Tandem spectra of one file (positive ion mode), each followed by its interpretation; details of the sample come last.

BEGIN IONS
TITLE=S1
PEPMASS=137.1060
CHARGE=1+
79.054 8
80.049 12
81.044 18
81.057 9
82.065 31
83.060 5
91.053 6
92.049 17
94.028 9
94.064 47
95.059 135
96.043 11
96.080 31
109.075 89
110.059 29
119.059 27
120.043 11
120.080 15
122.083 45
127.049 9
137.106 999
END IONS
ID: Composition C8H13N2+; not identified further. tR 1.0 min.
Assigned peaks: 79.054 C6H7+ (C2H6N2 lost); 80.049 C5H6N+ (C3H7N lost); 81.044 C4H5N2+ (C4H8 lost); 82.065 C5H8N+ (C3H5N lost); 91.053 C7H7+ (CH6N2 lost); 92.049 C6H6N+ (C2H7N lost); 94.064 C6H8N+ (C2H5N lost); 95.059 C5H7N2+ (C3H6 lost); 96.080 C6H10N+ (C2H3N lost); 109.075 C6H9N2+ (C2H4 lost); 120.080 C8H10N+ (NH3 lost); 122.083 C7H10N2+•; 137.106 C8H13N2+ (precursor)

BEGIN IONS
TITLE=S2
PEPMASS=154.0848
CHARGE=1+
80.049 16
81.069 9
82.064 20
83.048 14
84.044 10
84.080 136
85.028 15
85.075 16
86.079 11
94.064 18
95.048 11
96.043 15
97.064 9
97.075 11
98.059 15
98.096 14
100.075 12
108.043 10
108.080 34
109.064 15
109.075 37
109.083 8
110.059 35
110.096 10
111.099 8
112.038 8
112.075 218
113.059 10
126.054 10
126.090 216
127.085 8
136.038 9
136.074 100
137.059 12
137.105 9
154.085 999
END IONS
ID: Composition C8H12NO2+; not identified further. tR 1.1 min.
Assigned peaks: 80.049 C5H6N+ (C3H6O2 lost); 81.069 C6H9+ (C2H3NO2 lost); 82.064 C5H8N+ (C3H4O2 lost); 83.048 C5H7O+ (C3H5NO lost); 84.044 C4H6NO+ (C4H6O lost); 84.080 C5H10N+ (C3H2O2 lost); 85.028 C4H5O2+ (C4H7N lost); 94.064 C6H8N+ (C2H4O2 lost); 95.048 C6H7O+ (C2H5NO lost); 96.043 C5H6NO+ (C3H6O lost); 97.064 C6H9O+ (C2H3NO lost); 98.059 C5H8NO+ (C3H4O lost); 98.096 C6H12N+ (C2O2 lost); 100.075 C5H10NO+ (C3H2O lost); 108.043 C6H6NO+ (C2H6O lost); 108.080 C7H10N+ (CH2O2 lost); 109.064 C7H9O+ (CH3NO lost); 110.059 C6H8NO+ (C2H4O lost); 110.096 C7H12N+ (CO2 lost); 112.075 C6H10NO+ (C2H2O lost); 113.059 C6H9O2+ (C2H3N lost); 126.054 C6H8NO2+ (C2H4 lost); 126.090 C7H12NO+ (CO lost); 136.074 C8H10NO+ (H2O lost); 137.059 C8H9O2+ (NH3 lost); 154.085 C8H12NO2+ (precursor)

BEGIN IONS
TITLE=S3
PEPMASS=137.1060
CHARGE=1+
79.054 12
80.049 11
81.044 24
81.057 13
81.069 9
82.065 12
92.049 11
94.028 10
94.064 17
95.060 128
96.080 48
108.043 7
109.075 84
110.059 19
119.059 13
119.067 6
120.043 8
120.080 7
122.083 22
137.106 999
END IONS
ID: Composition C8H13N2+; not identified further. tR 1.1 min.
Assigned peaks: 79.054 C6H7+ (C2H6N2 lost); 80.049 C5H6N+ (C3H7N lost); 81.044 C4H5N2+ (C4H8 lost); 81.069 C6H9+ (C2H4N2 lost); 82.065 C5H8N+ (C3H5N lost); 92.049 C6H6N+ (C2H7N lost); 94.064 C6H8N+ (C2H5N lost); 95.060 C5H7N2+ (C3H6 lost); 96.080 C6H10N+ (C2H3N lost); 109.075 C6H9N2+ (C2H4 lost); 120.080 C8H10N+ (NH3 lost); 122.083 C7H10N2+•; 137.106 C8H13N2+ (precursor)

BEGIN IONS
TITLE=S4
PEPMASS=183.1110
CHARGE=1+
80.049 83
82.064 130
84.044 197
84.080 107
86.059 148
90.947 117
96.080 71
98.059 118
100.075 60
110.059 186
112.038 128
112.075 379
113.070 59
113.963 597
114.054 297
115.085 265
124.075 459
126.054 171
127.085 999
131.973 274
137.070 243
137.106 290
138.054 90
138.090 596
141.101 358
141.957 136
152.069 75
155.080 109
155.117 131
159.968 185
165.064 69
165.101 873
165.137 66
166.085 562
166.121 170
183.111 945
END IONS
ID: Composition C9H15N2O2+; not identified further. tR 1.0 min.
Assigned peaks: 80.049 C5H6N+; 82.064 C5H8N+; 84.044 C4H6NO+ (C5H9NO lost); 84.080 C5H10N+ (C4H5NO2 lost); 86.059 C4H8NO+ (C5H7NO lost); 96.080 C6H10N+ (C3H5NO2 lost); 98.059 C5H8NO+ (C4H7NO lost); 100.075 C5H10NO+ (C4H5NO lost); 110.059 C6H8NO+ (C3H7NO lost); 112.038 C5H6NO2+ (C4H9N lost); 112.075 C6H10NO+ (C3H5NO lost); 113.070 C5H9N2O+ (C4H6O lost); 114.054 C5H8NO2+ (C4H7N lost); 115.085 C5H11N2O+ (C4H4O lost); 124.075 C7H10NO+ (C2H5NO lost); 126.054 C6H8NO2+ (C3H7N lost); 127.085 C6H11N2O+ (C3H4O lost); 137.070 C7H9N2O+ (C2H6O lost); 137.106 C8H13N2+ (CH2O2 lost); 138.054 C7H8NO2+ (C2H7N lost); 138.090 C8H12NO+ (CH3NO lost); 141.101 C7H13N2O+ (C2H2O lost); 152.069 C8H10NO2+ (CH5N lost); 155.080 C7H11N2O2+ (C2H4 lost); 155.117 C8H15N2O+ (CO lost); 165.101 C9H13N2O+ (H2O lost); 166.085 C9H12NO2+ (NH3 lost); 183.111 C9H15N2O2+ (precursor)

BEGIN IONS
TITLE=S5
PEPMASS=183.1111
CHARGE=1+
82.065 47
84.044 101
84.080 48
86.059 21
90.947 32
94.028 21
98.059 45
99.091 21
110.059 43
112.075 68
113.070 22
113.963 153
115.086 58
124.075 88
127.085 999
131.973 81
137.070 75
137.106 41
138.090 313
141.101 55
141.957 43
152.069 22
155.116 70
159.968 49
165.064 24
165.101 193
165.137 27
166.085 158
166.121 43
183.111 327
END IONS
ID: Composition C9H15N2O2+; not identified further. tR 0.9 min.
Assigned peaks: 82.065 C5H8N+; 84.044 C4H6NO+ (C5H9NO lost); 84.080 C5H10N+ (C4H5NO2 lost); 98.059 C5H8NO+ (C4H7NO lost); 110.059 C6H8NO+ (C3H7NO lost); 112.075 C6H10NO+ (C3H5NO lost); 115.086 C5H11N2O+ (C4H4O lost); 124.075 C7H10NO+ (C2H5NO lost); 127.085 C6H11N2O+ (C3H4O lost); 137.070 C7H9N2O+ (C2H6O lost); 137.106 C8H13N2+ (CH2O2 lost); 138.090 C8H12NO+ (CH3NO lost); 141.101 C7H13N2O+ (C2H2O lost); 155.116 C8H15N2O+ (CO lost); 165.101 C9H13N2O+ (H2O lost); 166.085 C9H12NO2+ (NH3 lost); 183.111 C9H15N2O2+ (precursor)

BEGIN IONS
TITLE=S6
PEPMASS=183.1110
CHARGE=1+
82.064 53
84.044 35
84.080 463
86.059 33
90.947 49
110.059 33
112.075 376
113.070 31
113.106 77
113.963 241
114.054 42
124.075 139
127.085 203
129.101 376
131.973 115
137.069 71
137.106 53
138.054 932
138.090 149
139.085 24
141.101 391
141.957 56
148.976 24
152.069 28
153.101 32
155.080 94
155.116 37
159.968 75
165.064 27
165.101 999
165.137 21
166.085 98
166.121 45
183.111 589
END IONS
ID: Likely formula C9H14N2O2 ([M+H]+, ion C9H15N2O2+). tR 1.1 min.
Assigned peaks: 82.064 C5H8N+; 84.080 C5H10N+ (C4H5NO2 lost); 112.075 C6H10NO+ (C3H5NO lost); 113.106 C6H13N2+ (C3H2O2 lost); 114.054 C5H8NO2+ (C4H7N lost); 124.075 C7H10NO+ (C2H5NO lost); 127.085 C6H11N2O+ (C3H4O lost); 129.101 C6H13N2O+ (C3H2O lost); 137.069 C7H9N2O+ (C2H6O lost); 137.106 C8H13N2+ (CH2O2 lost); 138.054 C7H8NO2+ (C2H7N lost); 138.090 C8H12NO+ (CH3NO lost); 141.101 C7H13N2O+ (C2H2O lost); 155.080 C7H11N2O2+ (C2H4 lost); 165.101 C9H13N2O+ (H2O lost); 166.085 C9H12NO2+ (NH3 lost); 183.111 C9H15N2O2+ (precursor)

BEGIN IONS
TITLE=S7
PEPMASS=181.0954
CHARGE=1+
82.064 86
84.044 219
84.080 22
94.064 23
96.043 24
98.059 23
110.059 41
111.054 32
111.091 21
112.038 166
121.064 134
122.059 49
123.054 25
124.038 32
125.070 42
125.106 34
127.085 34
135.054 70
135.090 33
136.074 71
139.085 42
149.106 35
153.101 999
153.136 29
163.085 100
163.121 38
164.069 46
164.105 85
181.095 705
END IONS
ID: Composition C9H13N2O2+; not identified further. tR 1.0 min.
Assigned peaks: 82.064 C5H8N+ (C4H5NO2 lost); 84.044 C4H6NO+ (C5H7NO lost); 110.059 C6H8NO+ (C3H5NO lost); 112.038 C5H6NO2+ (C4H7N lost); 121.064 C8H9O+ (CH4N2O lost); 122.059 C7H8NO+ (C2H5NO lost); 125.070 C6H9N2O+ (C3H4O lost); 135.054 C7H7N2O+ (C2H6O lost); 136.074 C8H10NO+ (CH3NO lost); 139.085 C7H11N2O+ (C2H2O lost); 153.101 C8H13N2O+ (CO lost); 163.085 C9H11N2O+ (H2O lost); 164.069 C9H10NO2+ (NH3 lost); 181.095 C9H13N2O2+ (precursor)

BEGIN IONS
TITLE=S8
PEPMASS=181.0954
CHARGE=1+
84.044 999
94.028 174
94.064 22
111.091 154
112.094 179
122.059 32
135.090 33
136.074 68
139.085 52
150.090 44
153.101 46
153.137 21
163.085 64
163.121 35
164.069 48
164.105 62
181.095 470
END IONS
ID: Composition C9H13N2O2+; not identified further. tR 0.8 min.
Assigned peaks: 84.044 C4H6NO+ (C5H7NO lost); 94.028 C5H4NO+ (C4H9NO lost); 111.091 C6H11N2+ (C3H2O2 lost); 136.074 C8H10NO+ (CH3NO lost); 139.085 C7H11N2O+ (C2H2O lost); 153.101 C8H13N2O+ (CO lost); 163.085 C9H11N2O+ (H2O lost); 164.069 C9H10NO2+ (NH3 lost); 181.095 C9H13N2O2+ (precursor)

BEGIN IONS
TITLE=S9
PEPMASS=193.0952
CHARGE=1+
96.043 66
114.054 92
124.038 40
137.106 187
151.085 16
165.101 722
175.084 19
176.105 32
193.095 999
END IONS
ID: Composition C10H13N2O2+; not identified further. tR 1.0 min.
Assigned peaks: 96.043 C5H6NO+ (C5H7NO lost); 114.054 C5H8NO2+ (C5H5N lost); 124.038 C6H6NO2+ (C4H7N lost); 137.106 C8H13N2+ (C2O2 lost); 165.101 C9H13N2O+ (CO lost); 193.095 C10H13N2O2+ (precursor)

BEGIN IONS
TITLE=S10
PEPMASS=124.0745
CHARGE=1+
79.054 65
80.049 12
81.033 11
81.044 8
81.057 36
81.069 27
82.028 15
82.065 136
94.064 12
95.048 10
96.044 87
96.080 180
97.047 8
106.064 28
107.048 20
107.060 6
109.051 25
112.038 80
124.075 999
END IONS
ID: Composition C7H10NO+; not identified further. tR 0.8 min.
Assigned peaks: 79.054 C6H7+ (CH3NO lost); 80.049 C5H6N+ (C2H4O lost); 81.033 C5H5O+ (C2H5N lost); 81.069 C6H9+ (HNCO lost); 82.028 C4H4NO+ (C3H6 lost); 82.065 C5H8N+ (C2H2O lost); 94.064 C6H8N+ (CH2O lost); 95.048 C6H7O+ (CH3N lost); 96.044 C5H6NO+ (C2H4 lost); 96.080 C6H10N+ (CO lost); 106.064 C7H8N+ (H2O lost); 107.048 C7H7O+ (NH3 lost); 109.051 C6H7NO+•; 124.075 C7H10NO+ (precursor)

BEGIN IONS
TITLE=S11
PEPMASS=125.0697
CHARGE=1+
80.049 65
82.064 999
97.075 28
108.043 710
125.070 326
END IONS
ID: Likely formula C6H8N2O ([M+H]+, ion C6H9N2O+). tR 1.1 min.
Assigned peaks: 80.049 C5H6N+ (CH3NO lost); 82.064 C5H8N+ (HNCO lost); 108.043 C6H6NO+ (NH3 lost); 125.070 C6H9N2O+ (precursor)

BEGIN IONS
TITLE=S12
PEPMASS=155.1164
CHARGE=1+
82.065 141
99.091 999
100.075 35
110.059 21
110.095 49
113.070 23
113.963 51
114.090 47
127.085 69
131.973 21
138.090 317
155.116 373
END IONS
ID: Composition C8H15N2O+; not identified further. tR 1.0 min.
Assigned peaks: 82.065 C5H8N+ (C3H7NO lost); 99.091 C5H11N2+ (C3H4O lost); 110.095 C7H12N+ (CH3NO lost); 114.090 C6H12NO+ (C2H3N lost); 127.085 C6H11N2O+ (C2H4 lost); 138.090 C8H12NO+ (NH3 lost); 155.116 C8H15N2O+ (precursor)

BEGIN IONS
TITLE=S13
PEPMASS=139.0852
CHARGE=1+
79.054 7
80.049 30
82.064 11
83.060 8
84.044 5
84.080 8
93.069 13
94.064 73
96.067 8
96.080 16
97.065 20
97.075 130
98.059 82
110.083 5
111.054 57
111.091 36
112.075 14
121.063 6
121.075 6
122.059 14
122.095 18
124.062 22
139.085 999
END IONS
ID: Composition C7H11N2O+; not identified further. tR 0.9 min.
Assigned peaks: 79.054 C6H7+ (CH4N2O lost); 80.049 C5H6N+ (C2H5NO lost); 82.064 C5H8N+ (C2H3NO lost); 83.060 C4H7N2+ (C3H4O lost); 84.044 C4H6NO+ (C3H5N lost); 84.080 C5H10N+ (C2HNO lost); 94.064 C6H8N+ (CH3NO lost); 96.080 C6H10N+ (HNCO lost); 97.065 C6H9O+ (CH2N2 lost); 97.075 C5H9N2+ (C2H2O lost); 98.059 C5H8NO+ (C2H3N lost); 111.054 C5H7N2O+ (C2H4 lost); 111.091 C6H11N2+ (CO lost); 112.075 C6H10NO+ (HCN lost); 121.075 C7H9N2+ (H2O lost); 122.059 C7H8NO+ (NH3 lost); 124.062 C6H8N2O+•; 139.085 C7H11N2O+ (precursor)

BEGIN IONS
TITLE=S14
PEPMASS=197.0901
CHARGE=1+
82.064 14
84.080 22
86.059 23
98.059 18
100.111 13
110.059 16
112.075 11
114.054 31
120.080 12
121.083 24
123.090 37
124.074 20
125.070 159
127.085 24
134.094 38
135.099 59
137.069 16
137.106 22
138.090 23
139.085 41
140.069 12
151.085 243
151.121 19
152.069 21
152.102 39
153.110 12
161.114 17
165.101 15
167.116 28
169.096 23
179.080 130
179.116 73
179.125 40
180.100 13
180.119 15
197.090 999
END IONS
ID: Composition C9H13N2O3+; not identified further. tR 0.9 min.
Assigned peaks: 82.064 C5H8N+; 84.080 C5H10N+; 86.059 C4H8NO+; 98.059 C5H8NO+ (C4H5NO2 lost); 110.059 C6H8NO+ (C3H5NO2 lost); 112.075 C6H10NO+ (C3H3NO2 lost); 114.054 C5H8NO2+ (C4H5NO lost); 120.080 C8H10N+ (CH3NO3 lost); 123.090 C7H11N2+ (C2H2O3 lost); 124.074 C7H10NO+ (C2H3NO2 lost); 125.070 C6H9N2O+ (C3H4O2 lost); 127.085 C6H11N2O+ (C3H2O2 lost); 137.069 C7H9N2O+ (C2H4O2 lost); 138.090 C8H12NO+ (CHNO2 lost); 139.085 C7H11N2O+ (C2H2O2 lost); 140.069 C7H10NO2+ (C2H3NO lost); 151.085 C8H11N2O+ (CH2O2 lost); 152.069 C8H10NO2+ (CH3NO lost); 169.096 C8H13N2O2+ (CO lost); 179.080 C9H11N2O2+ (H2O lost); 197.090 C9H13N2O3+ (precursor)

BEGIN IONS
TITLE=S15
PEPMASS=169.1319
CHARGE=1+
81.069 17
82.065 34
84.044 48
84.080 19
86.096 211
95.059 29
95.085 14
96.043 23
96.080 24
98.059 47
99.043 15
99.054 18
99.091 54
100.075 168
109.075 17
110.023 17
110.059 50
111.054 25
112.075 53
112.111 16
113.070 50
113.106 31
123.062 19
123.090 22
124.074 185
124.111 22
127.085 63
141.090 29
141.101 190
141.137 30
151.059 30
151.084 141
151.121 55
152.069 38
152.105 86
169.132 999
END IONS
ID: Level 3: related to the [M+H]+ ion of a known compound, CC=CC(=O)NCCCCCN, with -H2 (-2.0157 Da). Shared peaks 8, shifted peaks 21. So [M+H]+ of C9H16N2O. The scaffold is a hypothesis. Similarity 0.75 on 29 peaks. tR 0.9 min.
Assigned peaks: 81.069 C6H9+ (C3H8N2O lost); 82.065 C5H8N+ (C4H9NO lost); 84.044 C4H6NO+ (C5H11N lost); 84.080 C5H10N+ (C4H7NO lost); 86.096 C5H12N+ (C4H5NO lost); 96.043 C5H6NO+ (C4H11N lost); 96.080 C6H10N+ (C3H7NO lost); 98.059 C5H8NO+ (C4H9N lost); 99.054 C4H7N2O+ (C5H10 lost); 100.075 C5H10NO+ (C4H7N lost); 110.059 C6H8NO+ (C3H9N lost); 111.054 C5H7N2O+ (C4H10 lost); 112.075 C6H10NO+ (C3H7N lost); 113.070 C5H9N2O+ (C4H8 lost); 113.106 C6H13N2+ (C3H4O lost); 123.090 C7H11N2+ (C2H6O lost); 124.074 C7H10NO+ (C2H7N lost); 124.111 C8H14N+ (CH3NO lost); 127.085 C6H11N2O+ (C3H6 lost); 141.101 C7H13N2O+ (C2H4 lost); 151.121 C9H15N2+ (H2O lost); 152.105 C9H14NO+ (NH3 lost); 169.132 C9H17N2O+ (precursor)

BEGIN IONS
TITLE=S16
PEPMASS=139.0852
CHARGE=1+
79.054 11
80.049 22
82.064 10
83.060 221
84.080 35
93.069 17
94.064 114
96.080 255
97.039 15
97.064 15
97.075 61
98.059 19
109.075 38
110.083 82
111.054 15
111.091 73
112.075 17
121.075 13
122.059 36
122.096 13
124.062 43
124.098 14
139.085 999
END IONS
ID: Composition C7H11N2O+; not identified further. tR 1.2 min.
Assigned peaks: 79.054 C6H7+ (CH4N2O lost); 80.049 C5H6N+ (C2H5NO lost); 82.064 C5H8N+ (C2H3NO lost); 83.060 C4H7N2+ (C3H4O lost); 84.080 C5H10N+ (C2HNO lost); 94.064 C6H8N+ (CH3NO lost); 96.080 C6H10N+ (HNCO lost); 97.039 C4H5N2O+ (C3H6 lost); 97.064 C6H9O+ (CH2N2 lost); 97.075 C5H9N2+ (C2H2O lost); 98.059 C5H8NO+ (C2H3N lost); 109.075 C6H9N2+ (CH2O lost); 111.054 C5H7N2O+ (C2H4 lost); 111.091 C6H11N2+ (CO lost); 112.075 C6H10NO+ (HCN lost); 121.075 C7H9N2+ (H2O lost); 122.059 C7H8NO+ (NH3 lost); 124.062 C6H8N2O+•; 139.085 C7H11N2O+ (precursor)

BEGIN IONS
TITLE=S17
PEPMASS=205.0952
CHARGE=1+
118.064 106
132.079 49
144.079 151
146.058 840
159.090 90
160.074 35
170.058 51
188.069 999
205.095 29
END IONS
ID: Tryptophan, C11H12N2O2, [M+H]+, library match (level 2). SMILES NC(Cc1c[nH]c2ccccc12)C(=O)O The spectrum does not separate it from O=C(O)CNCc1c[nH]c2ccccc12. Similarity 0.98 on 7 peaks. tR 0.8 min.
Assigned peaks: 118.064 C8H8N+ (C3H5NO2 lost); 132.079 C9H10N+ (C2H3NO2 lost); 144.079 C10H10N+ (CH3NO2 lost); 146.058 C9H8NO+ (C2H5NO lost); 159.090 C10H11N2+ (CH2O2 lost); 160.074 C10H10NO+ (CH3NO lost); 170.058 C11H8NO+ (H2O + NH3 lost); 188.069 C11H10NO2+ (NH3 lost); 205.095 C11H13N2O2+ (precursor)

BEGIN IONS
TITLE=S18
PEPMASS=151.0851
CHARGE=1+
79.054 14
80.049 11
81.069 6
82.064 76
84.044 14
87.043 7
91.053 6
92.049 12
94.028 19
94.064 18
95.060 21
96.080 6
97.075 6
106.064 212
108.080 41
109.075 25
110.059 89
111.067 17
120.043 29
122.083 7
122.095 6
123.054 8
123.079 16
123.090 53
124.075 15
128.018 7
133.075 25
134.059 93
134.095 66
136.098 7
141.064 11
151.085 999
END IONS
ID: Composition C8H11N2O+; not identified further. tR 1.0 min.
Assigned peaks: 79.054 C6H7+ (C2H4N2O lost); 80.049 C5H6N+ (C3H5NO lost); 82.064 C5H8N+ (C3H3NO lost); 84.044 C4H6NO+ (C4H5N lost); 92.049 C6H6N+ (C2H5NO lost); 94.028 C5H4NO+ (C3H7N lost); 94.064 C6H8N+ (C2H3NO lost); 95.060 C5H7N2+ (C3H4O lost); 106.064 C7H8N+ (CH3NO lost); 108.080 C7H10N+ (HNCO lost); 109.075 C6H9N2+ (C2H2O lost); 110.059 C6H8NO+ (C2H3N lost); 120.043 C7H6NO+ (CH5N lost); 123.090 C7H11N2+ (CO lost); 124.075 C7H10NO+ (HCN lost); 133.075 C8H9N2+ (H2O lost); 134.059 C8H8NO+ (NH3 lost); 151.085 C8H11N2O+ (precursor)

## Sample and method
Sample origin: Homo sapiens
MS platform: Q Exactive
Preparation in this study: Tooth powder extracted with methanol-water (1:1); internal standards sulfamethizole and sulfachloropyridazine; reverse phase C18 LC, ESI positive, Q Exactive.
Material: tooth powder
Extract: methanol-water (1:1)
Method: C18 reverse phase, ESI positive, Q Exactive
Clinical group: no disease reported
Title: phase2 1000 teeth
Keywords: Teeth, Stains
